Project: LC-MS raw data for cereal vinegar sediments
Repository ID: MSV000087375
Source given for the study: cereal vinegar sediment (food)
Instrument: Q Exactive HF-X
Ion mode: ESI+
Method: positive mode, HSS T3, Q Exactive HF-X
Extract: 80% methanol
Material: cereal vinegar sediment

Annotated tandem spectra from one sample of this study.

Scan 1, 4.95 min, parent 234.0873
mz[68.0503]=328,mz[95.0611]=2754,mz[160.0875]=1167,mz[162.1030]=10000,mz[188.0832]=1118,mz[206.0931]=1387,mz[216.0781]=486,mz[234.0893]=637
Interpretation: The ion is C11H12N3O3+.
Peaks: 234.0893: C11H12N3O3+ precursor; 216.0781: C11H10N3O2+ loss of H2O; 206.0931: C10H12N3O2+ loss of CO; 188.0832: C10H10N3O+ loss of CH2O2; 162.1030: C9H12N3+ loss of C2O3; 160.0875: C9H10N3+ loss of C2H2O3; 95.0611: C5H7N2+
Ranked candidates for C11H11N3O3 [M+H]+: O=Cc1cccn1C(Cc1cnc[nH]1)C(=O)O (in silico) (0.16); other (0.84)

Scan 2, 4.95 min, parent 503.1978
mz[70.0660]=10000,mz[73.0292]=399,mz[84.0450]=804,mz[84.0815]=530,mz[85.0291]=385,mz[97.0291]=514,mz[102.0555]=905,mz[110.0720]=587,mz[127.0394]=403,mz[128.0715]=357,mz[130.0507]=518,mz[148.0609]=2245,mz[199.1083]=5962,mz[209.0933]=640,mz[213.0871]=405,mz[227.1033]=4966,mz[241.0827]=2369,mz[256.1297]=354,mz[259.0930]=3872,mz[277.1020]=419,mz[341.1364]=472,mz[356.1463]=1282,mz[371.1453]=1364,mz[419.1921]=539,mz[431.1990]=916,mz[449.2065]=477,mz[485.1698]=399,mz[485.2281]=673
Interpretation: Ion C20H31N4O11+, likely [M+H]+ of C20H30N4O11; structure open.
Peaks: 371.1453: C16H23N2O8+; 356.1463: C15H22N3O7+; 341.1364: C15H21N2O7+; 259.0930: C10H15N2O6+; 241.0827: C10H13N2O5+; 227.1033: C10H15N2O4+; 213.0871: C9H13N2O4+; 209.0933: C10H13N2O3+; 199.1083: C9H15N2O3+; 148.0609: C5H10NO4+; 130.0507: C5H8NO3+; 127.0394: C6H7O3+; 110.0720: C5H8N3+; 102.0555: C4H8NO2+; 97.0291: C5H5O2+; 84.0815: C5H10N+; 84.0450: C4H6NO+; 70.0660: C4H8N+

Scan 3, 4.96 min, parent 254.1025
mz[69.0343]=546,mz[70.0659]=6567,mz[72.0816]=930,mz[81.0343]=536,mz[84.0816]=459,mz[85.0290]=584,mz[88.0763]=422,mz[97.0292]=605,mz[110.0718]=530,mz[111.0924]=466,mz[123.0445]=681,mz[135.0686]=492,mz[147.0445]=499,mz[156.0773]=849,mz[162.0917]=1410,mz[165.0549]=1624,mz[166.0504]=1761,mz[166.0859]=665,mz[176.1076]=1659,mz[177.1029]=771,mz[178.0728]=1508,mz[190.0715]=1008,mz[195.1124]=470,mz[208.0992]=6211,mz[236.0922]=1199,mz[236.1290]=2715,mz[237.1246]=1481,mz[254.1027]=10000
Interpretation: The ion is C12H16NO5+.
Peaks: 254.1027: C12H16NO5+ precursor; 236.0922: C12H14NO4+ loss of H2O; 190.0715: C7H12NO5+ loss of C5H4; 176.1076: C11H14NO+ loss of CH2O4; 166.0504: C8H8NO3+ loss of C4H8O2; 165.0549: C9H9O3+ loss of C3H7NO2; 162.0917: C10H12NO+ loss of C2H4O4; 147.0445: C9H7O2+; 123.0445: C7H7O2+; 97.0292: C5H5O2+; 88.0763: C4H10NO+; 85.0290: C4H5O2+; 84.0816: C5H10N+; 81.0343: C5H5O+; 72.0816: C4H10N+; 70.0659: C4H8N+; 69.0343: C4H5O+

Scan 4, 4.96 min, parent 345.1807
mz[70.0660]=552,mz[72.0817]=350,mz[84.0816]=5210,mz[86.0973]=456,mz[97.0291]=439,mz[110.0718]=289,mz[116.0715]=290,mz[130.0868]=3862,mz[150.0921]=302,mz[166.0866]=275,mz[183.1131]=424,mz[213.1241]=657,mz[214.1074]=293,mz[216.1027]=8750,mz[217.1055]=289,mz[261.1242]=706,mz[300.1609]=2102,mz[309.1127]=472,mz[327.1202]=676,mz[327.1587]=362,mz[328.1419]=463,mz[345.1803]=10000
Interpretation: The ion is C19H25N2O4+.
Peaks: 345.1803: C19H25N2O4+ precursor; 300.1609: C18H22NO3+ loss of CH3NO; 261.1242: C14H17N2O3+ loss of C5H8O; 216.1027: C13H14NO2+; 213.1241: C10H17N2O3+; 183.1131: C9H15N2O2+; 130.0868: C6H12NO2+; 97.0291: C5H5O2+; 86.0973: C5H12N+; 84.0816: C5H10N+; 72.0817: C4H10N+; 70.0660: C4H8N+

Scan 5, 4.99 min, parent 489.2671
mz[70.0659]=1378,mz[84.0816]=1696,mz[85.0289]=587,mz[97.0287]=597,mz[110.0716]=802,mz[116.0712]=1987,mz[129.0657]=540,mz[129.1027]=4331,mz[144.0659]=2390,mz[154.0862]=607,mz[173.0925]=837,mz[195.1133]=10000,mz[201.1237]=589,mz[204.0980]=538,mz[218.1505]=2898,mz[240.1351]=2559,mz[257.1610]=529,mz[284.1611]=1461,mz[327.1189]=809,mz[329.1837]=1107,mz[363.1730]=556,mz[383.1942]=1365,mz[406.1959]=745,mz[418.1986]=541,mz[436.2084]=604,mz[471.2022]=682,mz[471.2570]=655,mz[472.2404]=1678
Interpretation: Ion C20H37N6O8+, likely [M+H]+ of C20H36N6O8; structure open.
Peaks: 471.2570: C20H35N6O7+ loss of H2O; 406.1959: C15H28N5O8+ loss of C5H9N; 383.1942: C17H27N4O6+; 329.1837: C14H25N4O5+; 284.1611: C13H22N3O4+; 257.1610: C11H21N4O3+; 240.1351: C11H18N3O3+; 218.1505: C9H20N3O3+; 204.0980: C7H14N3O4+; 201.1237: C9H17N2O3+; 195.1133: C10H15N2O2+; 173.0925: C7H13N2O3+; 154.0862: C8H12NO2+; 144.0659: C6H10NO3+; 129.1027: C6H13N2O+; 129.0657: C5H9N2O2+; 116.0712: C5H10NO2+; 110.0716: C5H8N3+; 97.0287: C5H5O2+; 85.0289: C4H5O2+; 84.0816: C5H10N+; 70.0659: C4H8N+

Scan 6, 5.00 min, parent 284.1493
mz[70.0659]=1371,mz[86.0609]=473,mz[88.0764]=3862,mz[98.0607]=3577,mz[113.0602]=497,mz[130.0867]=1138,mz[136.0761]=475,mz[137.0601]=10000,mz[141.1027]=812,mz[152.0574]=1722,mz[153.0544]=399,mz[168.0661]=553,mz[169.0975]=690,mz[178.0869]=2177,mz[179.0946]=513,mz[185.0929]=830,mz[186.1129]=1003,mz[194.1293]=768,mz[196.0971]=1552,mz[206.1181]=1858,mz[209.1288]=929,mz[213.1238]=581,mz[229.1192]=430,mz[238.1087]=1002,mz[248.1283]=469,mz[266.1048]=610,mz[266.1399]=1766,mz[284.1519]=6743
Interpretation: The ion is C14H22NO5+.
Peaks: 284.1519: C14H22NO5+ precursor; 266.1399: C14H20NO4+ loss of H2O; 248.1283: C14H18NO3+ loss of 2 H2O; 238.1087: C12H16NO4+ loss of C2H6O; 206.1181: C12H16NO2+ loss of C2H6O3; 196.0971: C10H14NO3+ loss of C4H8O2; 186.1129: C9H16NO3+ loss of C5H6O2; 178.0869: C10H12NO2+; 168.0661: C8H10NO3+; 137.0601: C8H9O2+; 136.0761: C8H10NO+; 130.0867: C6H12NO2+; 113.0602: C6H9O2+; 98.0607: C5H8NO+; 88.0764: C4H10NO+; 86.0609: C4H8NO+; 70.0659: C4H8N+

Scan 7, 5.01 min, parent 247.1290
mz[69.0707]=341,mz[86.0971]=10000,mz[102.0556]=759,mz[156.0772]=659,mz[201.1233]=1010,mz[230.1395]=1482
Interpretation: Ion C10H19N2O5+, likely [M+H]+ of C10H18N2O5; structure open.
Peaks: 201.1233: C9H17N2O3+ loss of CH2O2; 102.0556: C4H8NO2+; 86.0971: C5H12N+
Ranked candidates for C10H18N2O5 [M+H]+: Ile-Asp, CCC(C)C(N)C(=O)NC(CC(=O)O)C(=O)O (0.46); Leu-Asp, CC(C)CC(N)C(=O)NC(CC(=O)O)C(=O)O (0.06); other (0.48)

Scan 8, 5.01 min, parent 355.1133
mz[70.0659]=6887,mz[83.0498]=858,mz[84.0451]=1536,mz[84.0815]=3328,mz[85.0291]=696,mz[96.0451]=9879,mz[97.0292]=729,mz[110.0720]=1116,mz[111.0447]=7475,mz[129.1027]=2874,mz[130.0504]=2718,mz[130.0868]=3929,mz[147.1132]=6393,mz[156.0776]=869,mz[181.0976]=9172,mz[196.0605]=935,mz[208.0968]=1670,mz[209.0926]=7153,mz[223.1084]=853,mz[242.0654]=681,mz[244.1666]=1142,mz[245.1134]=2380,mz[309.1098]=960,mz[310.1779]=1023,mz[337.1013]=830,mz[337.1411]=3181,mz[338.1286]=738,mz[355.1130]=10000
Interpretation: Ion formula probably C15H19N2O8+.
Peaks: 355.1130: C15H19N2O8+ precursor; 309.1098: C14H17N2O6+ loss of CH2O2; 223.1084: C11H15N2O3+; 209.0926: C10H13N2O3+; 208.0968: C11H14NO3+; 196.0605: C9H10NO4+; 181.0976: C9H13N2O2+; 130.0868: C6H12NO2+; 130.0504: C5H8NO3+; 129.1027: C6H13N2O+; 111.0447: C6H7O2+; 97.0292: C5H5O2+; 96.0451: C5H6NO+; 85.0291: C4H5O2+; 84.0815: C5H10N+; 84.0451: C4H6NO+; 83.0498: C5H7O+; 70.0659: C4H8N+

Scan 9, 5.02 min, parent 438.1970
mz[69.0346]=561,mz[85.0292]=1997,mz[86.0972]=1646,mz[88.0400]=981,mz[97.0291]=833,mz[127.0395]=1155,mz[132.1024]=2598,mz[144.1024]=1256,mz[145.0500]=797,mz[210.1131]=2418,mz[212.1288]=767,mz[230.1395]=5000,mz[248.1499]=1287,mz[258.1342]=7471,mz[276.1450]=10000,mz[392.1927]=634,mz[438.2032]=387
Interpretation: The ion is C18H32NO11+.
Peaks: 438.2032: C18H32NO11+ precursor; 392.1927: C17H30NO9+ loss of CH2O2; 276.1450: C12H22NO6+; 258.1342: C12H20NO5+; 248.1499: C11H22NO5+; 230.1395: C11H20NO4+; 212.1288: C11H18NO3+; 210.1131: C11H16NO3+; 145.0500: C6H9O4+; 144.1024: C7H14NO2+; 132.1024: C6H14NO2+; 127.0395: C6H7O3+; 97.0291: C5H5O2+; 88.0400: C3H6NO2+; 86.0972: C5H12N+; 85.0292: C4H5O2+; 69.0346: C4H5O+
Ranked candidates for C18H33NO12 [M+H-H2O]+: CC(C)CC(NCC1(O)OC(CO)C(OC2OC(CO)C(O)C(O)C2O)C1O)C(=O)O (0.10); CC(C)CC(NCC1(O)OCC(O)C(OC2OC(CO)C(O)C(O)C2O)C1O)C(=O)O (0.04); other (0.86)

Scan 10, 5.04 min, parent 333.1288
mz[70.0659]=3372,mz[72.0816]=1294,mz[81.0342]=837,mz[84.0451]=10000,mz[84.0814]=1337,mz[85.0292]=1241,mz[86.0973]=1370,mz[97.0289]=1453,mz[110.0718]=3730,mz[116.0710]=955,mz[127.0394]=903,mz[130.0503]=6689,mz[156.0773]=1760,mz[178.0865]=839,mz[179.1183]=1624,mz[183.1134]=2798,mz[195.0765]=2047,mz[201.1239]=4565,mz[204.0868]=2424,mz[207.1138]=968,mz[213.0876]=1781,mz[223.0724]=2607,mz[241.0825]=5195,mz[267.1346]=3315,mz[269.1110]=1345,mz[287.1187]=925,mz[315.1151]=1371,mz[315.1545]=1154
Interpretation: Best formula C13H20N2O8 as [M+H]+; not identified further.
Peaks: 241.0825: C10H13N2O5+ loss of C3H8O3; 223.0724: C10H11N2O4+; 213.0876: C9H13N2O4+; 207.1138: C11H15N2O2+; 204.0868: C8H14NO5+; 201.1239: C9H17N2O3+; 195.0765: C9H11N2O3+; 183.1134: C9H15N2O2+; 179.1183: C10H15N2O+; 178.0865: C10H12NO2+; 130.0503: C5H8NO3+; 127.0394: C6H7O3+; 116.0710: C5H10NO2+; 97.0289: C5H5O2+; 86.0973: C5H12N+; 85.0292: C4H5O2+; 84.0814: C5H10N+; 84.0451: C4H6NO+; 81.0342: C5H5O+; 72.0816: C4H10N+; 70.0659: C4H8N+

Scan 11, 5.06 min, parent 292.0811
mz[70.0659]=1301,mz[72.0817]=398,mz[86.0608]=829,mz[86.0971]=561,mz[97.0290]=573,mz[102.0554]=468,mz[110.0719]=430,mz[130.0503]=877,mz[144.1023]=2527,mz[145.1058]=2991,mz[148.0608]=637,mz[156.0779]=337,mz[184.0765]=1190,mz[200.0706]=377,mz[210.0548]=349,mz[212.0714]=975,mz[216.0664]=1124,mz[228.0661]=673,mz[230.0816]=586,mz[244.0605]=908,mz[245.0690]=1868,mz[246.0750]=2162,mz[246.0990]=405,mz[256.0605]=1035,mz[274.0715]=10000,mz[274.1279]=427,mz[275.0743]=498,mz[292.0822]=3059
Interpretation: Ion C14H14NO6+, likely [M+H]+ of C14H13NO6; structure open.
Peaks: 292.0822: C14H14NO6+ precursor; 274.0715: C14H12NO5+ loss of H2O; 245.0690: C13H11NO4+•; 244.0605: C13H10NO4+ loss of CH4O2; 230.0816: C13H12NO3+ loss of CH2O3; 228.0661: C13H10NO3+ loss of CH2O2 + H2O; 216.0664: C12H10NO3+ loss of C2H4O3; 212.0714: C13H10NO2+ loss of CH4O4; 184.0765: C12H10NO+; 130.0503: C5H8NO3+; 102.0554: C4H8NO2+; 97.0290: C5H5O2+; 86.0608: C4H8NO+; 70.0659: C4H8N+

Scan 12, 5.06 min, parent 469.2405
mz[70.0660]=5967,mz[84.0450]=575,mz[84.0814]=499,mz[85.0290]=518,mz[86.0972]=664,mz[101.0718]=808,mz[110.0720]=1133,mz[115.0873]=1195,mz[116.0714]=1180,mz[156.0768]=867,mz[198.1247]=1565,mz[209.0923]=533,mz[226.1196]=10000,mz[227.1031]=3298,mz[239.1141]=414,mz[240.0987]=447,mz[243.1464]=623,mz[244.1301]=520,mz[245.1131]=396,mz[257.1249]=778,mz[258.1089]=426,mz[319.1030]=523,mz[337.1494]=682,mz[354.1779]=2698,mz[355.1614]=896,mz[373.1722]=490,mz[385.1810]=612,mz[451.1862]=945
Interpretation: Ion C20H33N6O7+, likely [M+H]+ of C20H32N6O7; structure open.
Peaks: 373.1722: C15H25N4O7+ loss of C5H8N2; 354.1779: C15H24N5O5+; 258.1089: C10H16N3O5+; 257.1249: C10H17N4O4+; 244.1301: C10H18N3O4+; 243.1464: C10H19N4O3+; 240.0987: C10H14N3O4+; 227.1031: C10H15N2O4+; 226.1196: C10H16N3O3+; 209.0923: C10H13N2O3+; 198.1247: C9H16N3O2+; 156.0768: C6H10N3O2+; 116.0714: C5H10NO2+; 115.0873: C5H11N2O+; 110.0720: C5H8N3+; 101.0718: C4H9N2O+; 86.0972: C5H12N+; 85.0290: C4H5O2+; 84.0814: C5H10N+; 84.0450: C4H6NO+; 70.0660: C4H8N+
Ranked candidates for C20H32N6O7 [M+H]+: NC(=O)CCC(NC(=O)C1CCCN1)C(=O)NC(CCC(N)=O)C(=O)N1CCCC1C(=O)O (in silico) (0.16); other (0.84)

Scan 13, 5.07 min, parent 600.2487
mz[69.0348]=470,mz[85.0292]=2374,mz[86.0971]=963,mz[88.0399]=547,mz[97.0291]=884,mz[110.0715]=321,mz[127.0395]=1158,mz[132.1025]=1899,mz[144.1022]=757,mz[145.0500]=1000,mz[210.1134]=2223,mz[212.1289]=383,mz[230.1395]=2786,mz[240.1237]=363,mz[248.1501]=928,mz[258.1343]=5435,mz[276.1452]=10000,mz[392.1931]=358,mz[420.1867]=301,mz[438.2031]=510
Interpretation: The ion is C24H42NO16+.
Peaks: 276.1452: C12H22NO6+; 258.1343: C12H20NO5+; 248.1501: C11H22NO5+; 230.1395: C11H20NO4+; 210.1134: C11H16NO3+; 145.0500: C6H9O4+; 144.1022: C7H14NO2+; 132.1025: C6H14NO2+; 127.0395: C6H7O3+; 97.0291: C5H5O2+; 88.0399: C3H6NO2+; 86.0971: C5H12N+; 85.0292: C4H5O2+; 69.0348: C4H5O+

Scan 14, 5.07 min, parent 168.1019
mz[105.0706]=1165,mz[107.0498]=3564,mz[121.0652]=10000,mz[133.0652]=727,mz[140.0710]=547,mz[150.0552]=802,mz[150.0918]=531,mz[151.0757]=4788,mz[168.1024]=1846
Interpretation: The ion is C9H14NO2+.
Peaks: 168.1024: C9H14NO2+ precursor; 151.0757: C9H11O2+ loss of NH3; 150.0918: C9H12NO+ loss of H2O; 140.0710: C7H10NO2+ loss of C2H4; 133.0652: C9H9O+ loss of H2O + NH3; 121.0652: C8H9O+ loss of CH5NO; 107.0498: C7H7O+ loss of C2H7NO; 105.0706: C8H9+ loss of CH5NO2

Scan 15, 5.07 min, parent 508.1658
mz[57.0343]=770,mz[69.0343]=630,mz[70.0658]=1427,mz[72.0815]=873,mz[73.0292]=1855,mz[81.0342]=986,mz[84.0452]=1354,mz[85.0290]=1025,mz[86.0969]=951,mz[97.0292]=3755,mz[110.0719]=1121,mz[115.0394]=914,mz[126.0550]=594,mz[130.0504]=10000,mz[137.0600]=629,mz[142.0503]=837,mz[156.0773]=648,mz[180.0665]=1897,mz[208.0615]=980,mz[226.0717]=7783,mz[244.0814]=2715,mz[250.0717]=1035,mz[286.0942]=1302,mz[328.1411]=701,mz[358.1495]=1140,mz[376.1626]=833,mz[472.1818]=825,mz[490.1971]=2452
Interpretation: The ion is C20H30NO14+.
Peaks: 376.1626: C16H26NO9+; 328.1411: C15H22NO7+; 286.0942: C12H16NO7+; 250.0717: C12H12NO5+; 226.0717: C10H12NO5+; 208.0615: C10H10NO4+; 180.0665: C9H10NO3+; 142.0503: C6H8NO3+; 137.0600: C8H9O2+; 130.0504: C5H8NO3+; 126.0550: C6H8NO2+; 115.0394: C5H7O3+; 97.0292: C5H5O2+; 86.0969: C5H12N+; 85.0290: C4H5O2+; 84.0452: C4H6NO+; 81.0342: C5H5O+; 73.0292: C3H5O2+; 72.0815: C4H10N+; 70.0658: C4H8N+; 69.0343: C4H5O+; 57.0343: C3H5O+

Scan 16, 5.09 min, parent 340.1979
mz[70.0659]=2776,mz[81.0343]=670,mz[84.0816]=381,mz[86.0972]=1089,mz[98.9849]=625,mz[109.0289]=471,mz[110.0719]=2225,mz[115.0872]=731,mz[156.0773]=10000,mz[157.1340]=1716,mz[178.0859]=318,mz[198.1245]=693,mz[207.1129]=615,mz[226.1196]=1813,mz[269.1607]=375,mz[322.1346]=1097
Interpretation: Ion C15H26N5O4+, likely [M+H]+ of C15H25N5O4; structure open.
Peaks: 226.1196: C10H16N3O3+; 207.1129: C11H15N2O2+; 198.1245: C9H16N3O2+; 157.1340: C8H17N2O+; 156.0773: C6H10N3O2+; 115.0872: C5H11N2O+; 110.0719: C5H8N3+; 109.0289: C6H5O2+; 86.0972: C5H12N+; 81.0343: C5H5O+; 70.0659: C4H8N+

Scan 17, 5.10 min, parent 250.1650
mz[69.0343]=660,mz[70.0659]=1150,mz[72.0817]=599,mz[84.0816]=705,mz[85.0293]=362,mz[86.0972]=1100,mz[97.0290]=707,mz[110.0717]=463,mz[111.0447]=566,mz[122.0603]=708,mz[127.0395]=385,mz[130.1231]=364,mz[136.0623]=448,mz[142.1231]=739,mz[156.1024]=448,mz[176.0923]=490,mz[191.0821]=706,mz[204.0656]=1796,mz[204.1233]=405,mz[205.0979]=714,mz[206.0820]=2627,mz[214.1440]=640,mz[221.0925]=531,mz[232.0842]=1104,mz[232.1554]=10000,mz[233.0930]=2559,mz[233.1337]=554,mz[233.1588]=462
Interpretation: Ion C11H24NO5+, likely [M+H]+ of C11H23NO5; structure open.
Peaks: 232.1554: C11H22NO4+ loss of H2O; 214.1440: C11H20NO3+ loss of 2 H2O; 204.1233: C9H18NO4+ loss of C2H6O; 176.0923: C7H14NO4+ loss of C4H10O; 156.1024: C8H14NO2+ loss of C3H10O3; 142.1231: C8H16NO+; 122.0603: C7H8NO+; 111.0447: C6H7O2+; 97.0290: C5H5O2+; 86.0972: C5H12N+; 84.0816: C5H10N+; 72.0817: C4H10N+; 70.0659: C4H8N+; 69.0343: C4H5O+

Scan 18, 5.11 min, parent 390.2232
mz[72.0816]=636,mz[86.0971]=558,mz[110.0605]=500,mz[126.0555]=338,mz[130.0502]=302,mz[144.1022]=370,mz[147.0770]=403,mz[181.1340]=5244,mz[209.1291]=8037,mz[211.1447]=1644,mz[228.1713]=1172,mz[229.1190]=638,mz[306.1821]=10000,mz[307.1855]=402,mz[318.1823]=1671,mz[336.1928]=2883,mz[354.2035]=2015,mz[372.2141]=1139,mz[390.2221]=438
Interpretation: Ion C17H32N3O7+, likely [M+H]+ of C17H31N3O7; structure open.
Peaks: 390.2221: C17H32N3O7+ precursor; 372.2141: C17H30N3O6+ loss of H2O; 354.2035: C17H28N3O5+ loss of 2 H2O; 336.1928: C17H26N3O4+ loss of 3 H2O; 318.1823: C17H24N3O3+ loss of H8O4; 306.1821: C16H24N3O3+ loss of CH8O4; 229.1190: C10H17N2O4+; 228.1713: C11H22N3O2+; 211.1447: C11H19N2O2+; 209.1291: C11H17N2O2+; 181.1340: C10H17N2O+; 147.0770: C5H11N2O3+; 110.0605: C6H8NO+; 86.0971: C5H12N+; 72.0816: C4H10N+

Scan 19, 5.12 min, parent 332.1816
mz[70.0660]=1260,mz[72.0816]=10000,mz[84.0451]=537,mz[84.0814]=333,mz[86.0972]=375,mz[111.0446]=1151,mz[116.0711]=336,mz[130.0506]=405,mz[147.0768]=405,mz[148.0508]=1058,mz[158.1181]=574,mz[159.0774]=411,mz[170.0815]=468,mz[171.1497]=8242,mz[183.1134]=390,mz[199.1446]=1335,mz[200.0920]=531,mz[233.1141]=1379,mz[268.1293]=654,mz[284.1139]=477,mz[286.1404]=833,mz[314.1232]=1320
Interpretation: Ion C14H26N3O6+, likely [M+H]+ of C14H25N3O6; structure open.
Peaks: 286.1404: C12H20N3O5+ loss of C2H6O; 268.1293: C12H18N3O4+ loss of C2H8O2; 233.1141: C9H17N2O5+ loss of C5H9NO; 200.0920: C9H14NO4+; 199.1446: C10H19N2O2+; 171.1497: C9H19N2O+; 170.0815: C8H12NO3+; 159.0774: C6H11N2O3+; 158.1181: C8H16NO2+; 148.0508: C7H6N3O+; 147.0768: C5H11N2O3+; 130.0506: C5H8NO3+; 111.0446: C6H7O2+; 84.0451: C4H6NO+; 72.0816: C4H10N+; 70.0660: C4H8N+
Ranked candidates for C14H25N3O6 [M+H]+: Val-Val-Asp, CC(C)C(N)C(=O)NC(C(=O)NC(CC(=O)O)C(=O)O)C(C)C (0.48); other (0.52)

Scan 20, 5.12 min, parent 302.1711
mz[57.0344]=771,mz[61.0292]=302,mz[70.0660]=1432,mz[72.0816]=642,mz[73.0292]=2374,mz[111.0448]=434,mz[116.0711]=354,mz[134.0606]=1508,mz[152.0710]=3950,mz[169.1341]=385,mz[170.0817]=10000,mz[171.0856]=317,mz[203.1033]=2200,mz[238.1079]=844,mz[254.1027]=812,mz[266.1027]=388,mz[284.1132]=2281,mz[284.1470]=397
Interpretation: The ion is C13H24N3O5+.
Peaks: 238.1079: C12H16NO4+ loss of CH8N2O; 203.1033: C8H15N2O4+ loss of C5H9NO; 170.0817: C8H12NO3+; 152.0710: C8H10NO2+; 134.0606: C8H8NO+; 111.0448: C6H7O2+; 73.0292: C3H5O2+; 72.0816: C4H10N+; 70.0660: C4H8N+; 57.0344: C3H5O+

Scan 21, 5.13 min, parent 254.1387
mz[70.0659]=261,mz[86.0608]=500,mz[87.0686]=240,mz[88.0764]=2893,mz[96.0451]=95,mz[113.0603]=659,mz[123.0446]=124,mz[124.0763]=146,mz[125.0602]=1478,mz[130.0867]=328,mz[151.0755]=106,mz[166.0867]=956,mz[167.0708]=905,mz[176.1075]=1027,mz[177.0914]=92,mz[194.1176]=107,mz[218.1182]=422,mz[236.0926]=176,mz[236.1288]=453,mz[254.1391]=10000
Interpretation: The ion is C13H20NO4+.
Peaks: 254.1391: C13H20NO4+ precursor; 236.1288: C13H18NO3+ loss of H2O; 218.1182: C13H16NO2+ loss of 2 H2O; 176.1075: C11H14NO+ loss of C2H6O3; 167.0708: C9H11O3+ loss of C4H9NO; 166.0867: C9H12NO2+ loss of C4H8O2; 130.0867: C6H12NO2+; 125.0602: C7H9O2+; 124.0763: C7H10NO+; 123.0446: C7H7O2+; 113.0603: C6H9O2+; 88.0764: C4H10NO+; 86.0608: C4H8NO+; 70.0659: C4H8N+

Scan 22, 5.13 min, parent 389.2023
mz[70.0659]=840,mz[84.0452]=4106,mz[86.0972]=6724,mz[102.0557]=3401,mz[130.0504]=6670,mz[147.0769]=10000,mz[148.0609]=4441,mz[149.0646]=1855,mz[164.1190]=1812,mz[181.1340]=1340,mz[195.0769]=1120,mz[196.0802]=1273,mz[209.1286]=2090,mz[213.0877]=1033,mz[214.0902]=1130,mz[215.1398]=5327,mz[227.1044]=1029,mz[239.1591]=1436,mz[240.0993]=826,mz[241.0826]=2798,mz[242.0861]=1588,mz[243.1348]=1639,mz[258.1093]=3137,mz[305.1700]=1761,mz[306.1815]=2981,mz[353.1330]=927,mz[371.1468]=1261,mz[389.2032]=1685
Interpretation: Ion C16H29N4O7+, likely [M+H]+ of C16H28N4O7; structure open.
Peaks: 389.2032: C16H29N4O7+ precursor; 258.1093: C10H16N3O5+; 243.1348: C11H19N2O4+; 241.0826: C10H13N2O5+; 240.0993: C10H14N3O4+; 227.1044: C10H15N2O4+; 215.1398: C10H19N2O3+; 213.0877: C9H13N2O4+; 209.1286: C11H17N2O2+; 195.0769: C9H11N2O3+; 181.1340: C10H17N2O+; 164.1190: C9H14N3+; 148.0609: C5H10NO4+; 147.0769: C5H11N2O3+; 130.0504: C5H8NO3+; 102.0557: C4H8NO2+; 86.0972: C5H12N+; 84.0452: C4H6NO+; 70.0659: C4H8N+
Ranked candidates for C16H28N4O7 [M+H]+: Glu-Gln-Leu, CC(C)CC(NC(=O)C(CCC(N)=O)NC(=O)C(N)CCC(=O)O)C(=O)O (0.05); Leu-Glu-Gln, CC(C)CC(N)C(=O)NC(CCC(=O)O)C(=O)NC(CCC(N)=O)C(=O)O (0.05); other (0.90)
